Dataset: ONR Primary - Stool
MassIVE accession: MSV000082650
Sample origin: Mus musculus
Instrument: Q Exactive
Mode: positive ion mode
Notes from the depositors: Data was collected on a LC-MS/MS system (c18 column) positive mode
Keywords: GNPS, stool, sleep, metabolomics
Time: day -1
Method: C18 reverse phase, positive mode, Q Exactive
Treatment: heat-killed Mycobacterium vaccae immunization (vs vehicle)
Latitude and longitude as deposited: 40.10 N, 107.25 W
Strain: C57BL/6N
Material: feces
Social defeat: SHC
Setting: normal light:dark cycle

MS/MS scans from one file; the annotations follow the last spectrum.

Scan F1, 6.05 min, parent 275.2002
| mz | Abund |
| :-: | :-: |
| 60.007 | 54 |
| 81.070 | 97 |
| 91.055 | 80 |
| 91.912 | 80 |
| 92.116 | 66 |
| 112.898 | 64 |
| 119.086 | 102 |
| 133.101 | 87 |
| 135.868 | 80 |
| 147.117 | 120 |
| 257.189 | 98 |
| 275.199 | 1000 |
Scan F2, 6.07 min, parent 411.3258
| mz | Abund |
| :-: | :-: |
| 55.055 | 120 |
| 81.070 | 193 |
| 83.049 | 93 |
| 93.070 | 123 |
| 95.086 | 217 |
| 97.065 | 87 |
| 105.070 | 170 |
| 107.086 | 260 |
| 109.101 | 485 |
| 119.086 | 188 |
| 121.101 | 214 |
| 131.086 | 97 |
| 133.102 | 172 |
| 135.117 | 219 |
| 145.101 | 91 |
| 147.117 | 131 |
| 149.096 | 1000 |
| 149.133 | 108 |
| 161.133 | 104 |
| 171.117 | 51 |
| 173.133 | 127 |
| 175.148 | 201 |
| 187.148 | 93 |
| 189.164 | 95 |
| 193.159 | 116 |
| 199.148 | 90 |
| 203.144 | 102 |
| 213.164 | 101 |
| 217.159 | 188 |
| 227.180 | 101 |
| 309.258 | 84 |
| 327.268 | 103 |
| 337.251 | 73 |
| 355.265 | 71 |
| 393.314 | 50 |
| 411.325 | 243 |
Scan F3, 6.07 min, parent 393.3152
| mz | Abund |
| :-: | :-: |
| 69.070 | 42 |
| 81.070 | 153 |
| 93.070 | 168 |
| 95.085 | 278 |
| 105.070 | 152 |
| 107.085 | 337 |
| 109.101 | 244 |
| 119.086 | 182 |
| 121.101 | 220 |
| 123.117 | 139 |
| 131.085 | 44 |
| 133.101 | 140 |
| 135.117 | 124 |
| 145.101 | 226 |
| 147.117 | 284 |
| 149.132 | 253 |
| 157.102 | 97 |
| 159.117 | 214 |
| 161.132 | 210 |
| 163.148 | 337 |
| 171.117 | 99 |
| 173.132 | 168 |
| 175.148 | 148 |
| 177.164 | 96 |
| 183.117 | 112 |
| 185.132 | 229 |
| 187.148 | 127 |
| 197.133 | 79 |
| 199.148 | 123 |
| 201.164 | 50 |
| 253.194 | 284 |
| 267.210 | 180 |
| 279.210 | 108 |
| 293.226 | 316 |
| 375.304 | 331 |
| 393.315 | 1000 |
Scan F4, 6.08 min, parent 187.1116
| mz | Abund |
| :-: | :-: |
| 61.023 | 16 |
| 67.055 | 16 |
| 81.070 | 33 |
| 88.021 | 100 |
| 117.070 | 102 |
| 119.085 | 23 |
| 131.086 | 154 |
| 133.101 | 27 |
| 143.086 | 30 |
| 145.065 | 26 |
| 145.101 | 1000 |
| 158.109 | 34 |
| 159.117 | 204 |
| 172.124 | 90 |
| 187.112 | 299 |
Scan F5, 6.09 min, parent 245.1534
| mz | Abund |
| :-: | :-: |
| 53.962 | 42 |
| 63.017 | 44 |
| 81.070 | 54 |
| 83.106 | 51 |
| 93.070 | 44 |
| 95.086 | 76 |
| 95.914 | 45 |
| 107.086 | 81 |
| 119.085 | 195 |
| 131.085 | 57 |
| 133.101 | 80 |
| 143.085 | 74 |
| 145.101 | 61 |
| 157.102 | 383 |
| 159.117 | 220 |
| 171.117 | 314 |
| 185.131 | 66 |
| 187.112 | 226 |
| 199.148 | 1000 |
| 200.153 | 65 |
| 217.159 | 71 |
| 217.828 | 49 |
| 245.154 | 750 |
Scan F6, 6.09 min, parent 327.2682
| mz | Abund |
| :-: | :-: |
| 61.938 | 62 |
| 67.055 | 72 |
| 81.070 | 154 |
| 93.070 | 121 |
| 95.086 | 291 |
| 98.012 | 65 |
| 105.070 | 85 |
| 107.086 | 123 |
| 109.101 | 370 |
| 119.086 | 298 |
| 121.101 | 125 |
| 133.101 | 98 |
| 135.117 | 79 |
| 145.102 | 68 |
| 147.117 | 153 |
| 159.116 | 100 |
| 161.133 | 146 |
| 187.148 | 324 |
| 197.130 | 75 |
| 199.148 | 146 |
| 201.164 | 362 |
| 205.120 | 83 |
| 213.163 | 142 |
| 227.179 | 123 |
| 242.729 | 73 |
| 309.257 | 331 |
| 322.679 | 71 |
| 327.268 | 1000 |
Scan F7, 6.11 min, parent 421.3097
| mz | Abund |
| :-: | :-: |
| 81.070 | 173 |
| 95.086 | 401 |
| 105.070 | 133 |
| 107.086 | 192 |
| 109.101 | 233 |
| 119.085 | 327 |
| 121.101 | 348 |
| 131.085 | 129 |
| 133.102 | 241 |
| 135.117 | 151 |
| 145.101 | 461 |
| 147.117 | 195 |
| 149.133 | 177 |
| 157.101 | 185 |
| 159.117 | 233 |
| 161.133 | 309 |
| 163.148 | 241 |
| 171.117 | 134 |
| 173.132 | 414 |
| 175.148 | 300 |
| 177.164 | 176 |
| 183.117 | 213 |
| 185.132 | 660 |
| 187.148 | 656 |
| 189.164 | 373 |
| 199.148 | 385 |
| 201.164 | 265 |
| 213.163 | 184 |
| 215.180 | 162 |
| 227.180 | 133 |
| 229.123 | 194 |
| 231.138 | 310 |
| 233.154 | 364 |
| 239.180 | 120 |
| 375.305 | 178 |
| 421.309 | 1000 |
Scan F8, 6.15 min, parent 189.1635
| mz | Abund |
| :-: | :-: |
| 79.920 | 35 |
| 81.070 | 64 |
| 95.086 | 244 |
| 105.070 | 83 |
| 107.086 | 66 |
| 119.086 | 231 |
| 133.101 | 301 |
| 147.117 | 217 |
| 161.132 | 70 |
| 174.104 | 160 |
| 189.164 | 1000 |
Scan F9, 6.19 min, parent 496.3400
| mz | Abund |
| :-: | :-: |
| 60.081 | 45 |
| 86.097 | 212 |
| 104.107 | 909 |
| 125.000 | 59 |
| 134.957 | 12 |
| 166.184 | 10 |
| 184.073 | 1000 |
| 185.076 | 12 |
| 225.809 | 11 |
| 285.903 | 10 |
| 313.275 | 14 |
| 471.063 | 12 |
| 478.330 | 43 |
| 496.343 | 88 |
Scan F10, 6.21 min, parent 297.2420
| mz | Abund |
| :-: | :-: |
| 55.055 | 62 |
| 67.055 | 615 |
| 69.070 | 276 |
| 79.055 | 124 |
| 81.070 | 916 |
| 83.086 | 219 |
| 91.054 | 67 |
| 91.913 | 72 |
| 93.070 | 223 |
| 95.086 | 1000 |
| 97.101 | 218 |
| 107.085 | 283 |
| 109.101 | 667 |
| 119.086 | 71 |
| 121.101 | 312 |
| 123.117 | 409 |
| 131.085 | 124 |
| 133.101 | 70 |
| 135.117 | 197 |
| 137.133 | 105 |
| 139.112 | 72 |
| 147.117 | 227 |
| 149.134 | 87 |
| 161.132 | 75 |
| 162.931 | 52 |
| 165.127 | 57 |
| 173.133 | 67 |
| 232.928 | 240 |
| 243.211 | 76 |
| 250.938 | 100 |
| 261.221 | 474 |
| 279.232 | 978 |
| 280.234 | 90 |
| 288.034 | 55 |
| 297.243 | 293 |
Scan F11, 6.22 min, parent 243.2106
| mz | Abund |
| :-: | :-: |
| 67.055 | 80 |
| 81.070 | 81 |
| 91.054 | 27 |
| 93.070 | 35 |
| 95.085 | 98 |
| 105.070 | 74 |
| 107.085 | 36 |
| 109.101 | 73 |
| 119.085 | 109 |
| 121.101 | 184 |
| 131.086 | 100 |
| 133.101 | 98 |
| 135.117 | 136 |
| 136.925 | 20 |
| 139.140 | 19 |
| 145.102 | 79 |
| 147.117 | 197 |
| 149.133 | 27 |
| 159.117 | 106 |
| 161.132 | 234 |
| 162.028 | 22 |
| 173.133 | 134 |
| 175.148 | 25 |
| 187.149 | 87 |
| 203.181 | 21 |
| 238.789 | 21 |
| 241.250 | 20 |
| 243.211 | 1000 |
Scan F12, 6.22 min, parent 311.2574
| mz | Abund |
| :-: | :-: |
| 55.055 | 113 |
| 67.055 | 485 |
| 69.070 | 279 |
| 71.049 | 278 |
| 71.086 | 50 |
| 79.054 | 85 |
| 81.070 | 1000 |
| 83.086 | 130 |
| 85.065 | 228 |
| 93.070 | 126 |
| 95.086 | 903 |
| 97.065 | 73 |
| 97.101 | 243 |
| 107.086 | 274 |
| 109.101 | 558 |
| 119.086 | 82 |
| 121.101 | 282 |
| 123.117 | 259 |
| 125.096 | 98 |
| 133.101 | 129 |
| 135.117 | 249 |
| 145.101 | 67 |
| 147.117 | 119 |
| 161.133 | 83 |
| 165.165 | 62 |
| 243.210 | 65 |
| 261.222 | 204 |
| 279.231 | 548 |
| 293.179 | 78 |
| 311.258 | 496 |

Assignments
F1 (275.2002): Composition C18H27O2+; not identified further.
Peaks:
m/z 275.199 precursor
m/z 257.189 C18H25O+ loss of H2O
m/z 147.117 C11H15+
m/z 133.101 C10H13+
m/z 119.086 C9H11+
m/z 91.055 C7H7+
m/z 81.070 C6H9+
F2 (411.3258): Composition C28H43O2+; not identified further.
Peaks:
m/z 411.325 precursor
m/z 393.314 C28H41O+ loss of H2O
m/z 327.268 C23H35O+ loss of C5H8O
m/z 309.258 C23H33+
m/z 227.180 C17H23+
m/z 217.159 C15H21O+
m/z 213.164 C16H21+
m/z 203.144 C14H19O+
m/z 199.148 C15H19+
m/z 193.159 C13H21O+
m/z 189.164 C14H21+
m/z 187.148 C14H19+
m/z 175.148 C13H19+
m/z 173.133 C13H17+
m/z 171.117 C13H15+
m/z 161.133 C12H17+
m/z 149.133 C11H17+
m/z 149.096 C10H13O+
m/z 147.117 C11H15+
m/z 145.101 C11H13+
m/z 135.117 C10H15+
m/z 133.102 C10H13+
m/z 131.086 C10H11+
m/z 121.101 C9H13+
m/z 119.086 C9H11+
m/z 109.101 C8H13+
m/z 107.086 C8H11+
m/z 105.070 C8H9+
m/z 97.065 C6H9O+
m/z 95.086 C7H11+
m/z 93.070 C7H9+
m/z 83.049 C5H7O+
m/z 81.070 C6H9+
m/z 55.055 C4H7+
F3 (393.3152): Composition C28H41O+; not identified further. Estimated probability 0.90.
Peaks:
m/z 393.315 precursor
m/z 375.304 C28H39+ loss of H2O
m/z 293.226 C22H29+
m/z 279.210 C21H27+
m/z 267.210 C20H27+
m/z 253.194 C19H25+
m/z 201.164 C15H21+
m/z 199.148 C15H19+
m/z 197.133 C15H17+
m/z 187.148 C14H19+
m/z 185.132 C14H17+
m/z 183.117 C14H15+
m/z 177.164 C13H21+
m/z 175.148 C13H19+
m/z 173.132 C13H17+
m/z 171.117 C13H15+
m/z 163.148 C12H19+
m/z 161.132 C12H17+
m/z 159.117 C12H15+
m/z 157.102 C12H13+
m/z 149.132 C11H17+
m/z 147.117 C11H15+
m/z 145.101 C11H13+
m/z 135.117 C10H15+
m/z 133.101 C10H13+
m/z 131.085 C10H11+
m/z 123.117 C9H15+
m/z 121.101 C9H13+
m/z 119.086 C9H11+
m/z 109.101 C8H13+
m/z 107.085 C8H11+
m/z 105.070 C8H9+
m/z 95.085 C7H11+
m/z 93.070 C7H9+
m/z 81.070 C6H9+
m/z 69.070 C5H9+
F4 (187.1116): Composition C13H15O+; not identified further. Estimated probability 0.99.
Peaks:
m/z 187.112 precursor
m/z 159.117 C12H15+ loss of CO
m/z 145.101 C11H13+ loss of C2H2O
m/z 131.086 C10H11+ loss of C3H4O
m/z 117.070 C9H9+ loss of C4H6O
F5 (245.1534): Composition C16H21O2+; not identified further. Estimated probability 0.99.
Peaks:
m/z 245.154 precursor
m/z 217.159 C15H21O+ loss of CO
m/z 199.148 C15H19+ loss of CH2O2
m/z 187.112 C13H15O+ loss of C3H6O
m/z 171.117 C13H15+ loss of C3H6O2
m/z 159.117 C12H15+ loss of C4H6O2
m/z 157.102 C12H13+ loss of C4H8O2
m/z 145.101 C11H13+
m/z 143.085 C11H11+
m/z 133.101 C10H13+
m/z 131.085 C10H11+
m/z 119.085 C9H11+
m/z 107.086 C8H11+
m/z 95.086 C7H11+
m/z 93.070 C7H9+
m/z 81.070 C6H9+
F6 (327.2682): Composition C23H35O+; not identified further.
Peaks:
m/z 327.268 precursor
m/z 309.257 C23H33+ loss of H2O
m/z 227.179 C17H23+
m/z 213.163 C16H21+
m/z 201.164 C15H21+
m/z 199.148 C15H19+
m/z 187.148 C14H19+
m/z 161.133 C12H17+
m/z 159.116 C12H15+
m/z 147.117 C11H15+
m/z 145.102 C11H13+
m/z 135.117 C10H15+
m/z 133.101 C10H13+
m/z 121.101 C9H13+
m/z 119.086 C9H11+
m/z 109.101 C8H13+
m/z 107.086 C8H11+
m/z 105.070 C8H9+
m/z 95.086 C7H11+
m/z 93.070 C7H9+
m/z 81.070 C6H9+
m/z 67.055 C5H7+
Possible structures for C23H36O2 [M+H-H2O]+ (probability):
0.06 CC(=O)C1(C)C(C)CC2C3CCC4CC(O)CCC4(C)C3=CCC21C
0.05 CC(O)C1CC=C2C3=C(CCC21C)C1(C)CCC(O)C(C)(C)C1CC3
0.89 none of these
F7 (421.3097): Composition C29H41O2+; not identified further.
Peaks:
m/z 421.309 precursor
m/z 375.305 C28H39+ loss of CH2O2
m/z 239.180 C18H23+
m/z 233.154 C15H21O2+
m/z 231.138 C15H19O2+
m/z 229.123 C15H17O2+
m/z 227.180 C17H23+
m/z 215.180 C16H23+
m/z 213.163 C16H21+
m/z 201.164 C15H21+
m/z 199.148 C15H19+
m/z 189.164 C14H21+
m/z 187.148 C14H19+
m/z 185.132 C14H17+
m/z 183.117 C14H15+
m/z 177.164 C13H21+
m/z 175.148 C13H19+
m/z 173.132 C13H17+
m/z 171.117 C13H15+
m/z 163.148 C12H19+
m/z 161.133 C12H17+
m/z 159.117 C12H15+
m/z 157.101 C12H13+
m/z 149.133 C11H17+
m/z 147.117 C11H15+
m/z 145.101 C11H13+
m/z 135.117 C10H15+
m/z 133.102 C10H13+
m/z 131.085 C10H11+
m/z 121.101 C9H13+
m/z 119.085 C9H11+
m/z 109.101 C8H13+
m/z 107.086 C8H11+
m/z 105.070 C8H9+
m/z 95.086 C7H11+
m/z 81.070 C6H9+
F8 (189.1635): Composition C14H21+; not identified further. Estimated probability 1.00.
Peaks:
m/z 189.164 precursor
m/z 161.132 C12H17+ loss of C2H4
m/z 147.117 C11H15+ loss of C3H6
m/z 133.101 C10H13+ loss of C4H8
m/z 119.086 C9H11+ loss of C5H10
m/z 107.086 C8H11+ loss of C6H10
m/z 105.070 C8H9+ loss of C6H12
m/z 95.086 C7H11+ loss of C7H10
m/z 81.070 C6H9+
F9 (496.3400): [M+H]+ of LPC 16:0, C24H50NO7P (rule-based lipid annotation).
Peaks:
m/z 496.343 precursor
m/z 478.330 C24H49NO6P+ loss of H2O
m/z 184.073 C5H15NO4P+
m/z 125.000 C2H6O4P+
m/z 104.107 C5H14NO+
m/z 86.097 C5H12N+
m/z 60.081 C3H10N+
F10 (297.2420): Composition C18H33O3+; not identified further.
Peaks:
m/z 297.243 precursor
m/z 279.232 C18H31O2+ loss of H2O
m/z 261.221 C18H29O+ loss of 2 H2O
m/z 243.211 C18H27+ loss of 3 H2O
m/z 165.127 C11H17O+
m/z 161.132 C12H17+
m/z 147.117 C11H15+
m/z 139.112 C9H15O+
m/z 137.133 C10H17+
m/z 135.117 C10H15+
m/z 133.101 C10H13+
m/z 131.085 C10H11+
m/z 123.117 C9H15+
m/z 121.101 C9H13+
m/z 119.086 C9H11+
m/z 109.101 C8H13+
m/z 107.085 C8H11+
m/z 97.101 C7H13+
m/z 95.086 C7H11+
m/z 93.070 C7H9+
m/z 91.054 C7H7+
m/z 83.086 C6H11+
m/z 81.070 C6H9+
m/z 79.055 C6H7+
m/z 69.070 C5H9+
m/z 67.055 C5H7+
m/z 55.055 C4H7+
F11 (243.2106): Composition C18H27+; not identified further. Estimated probability 1.00.
Peaks:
m/z 243.211 precursor
m/z 187.149 C14H19+ loss of C4H8
m/z 175.148 C13H19+ loss of C5H8
m/z 173.133 C13H17+ loss of C5H10
m/z 161.132 C12H17+ loss of C6H10
m/z 159.117 C12H15+ loss of C6H12
m/z 149.133 C11H17+ loss of C7H10
m/z 147.117 C11H15+ loss of C7H12
m/z 145.102 C11H13+ loss of C7H14
m/z 135.117 C10H15+
m/z 133.101 C10H13+
m/z 131.086 C10H11+
m/z 121.101 C9H13+
m/z 119.085 C9H11+
m/z 109.101 C8H13+
m/z 107.085 C8H11+
m/z 105.070 C8H9+
m/z 95.085 C7H11+
m/z 93.070 C7H9+
m/z 91.054 C7H7+
m/z 81.070 C6H9+
m/z 67.055 C5H7+
Possible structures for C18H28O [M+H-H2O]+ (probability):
0.04 CCC=CCC=CCC=CC=CC(O)CC=CCC (in silico)
0.03 CCC=CCC=CC=CC(O)CC=CCC=CCC (in silico)
0.03 CCC=CCC=CCC=CCC=CC=CC(O)CC (in silico)
0.90 none of these
F12 (311.2574): Composition C19H35O3+; not identified further.
Peaks:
m/z 311.258 precursor
m/z 279.231 C18H31O2+ loss of CH4O
m/z 261.222 C18H29O+ loss of CH6O2
m/z 243.210 C18H27+ loss of CH8O3
m/z 165.165 C12H21+
m/z 161.133 C12H17+
m/z 147.117 C11H15+
m/z 145.101 C11H13+
m/z 135.117 C10H15+
m/z 133.101 C10H13+
m/z 125.096 C8H13O+
m/z 123.117 C9H15+
m/z 121.101 C9H13+
m/z 119.086 C9H11+
m/z 109.101 C8H13+
m/z 107.086 C8H11+
m/z 97.101 C7H13+
m/z 97.065 C6H9O+
m/z 95.086 C7H11+
m/z 93.070 C7H9+
m/z 85.065 C5H9O+
m/z 83.086 C6H11+
m/z 81.070 C6H9+
m/z 79.054 C6H7+
m/z 71.086 C5H11+
m/z 71.049 C4H7O+
m/z 69.070 C5H9+
m/z 67.055 C5H7+
m/z 55.055 C4H7+
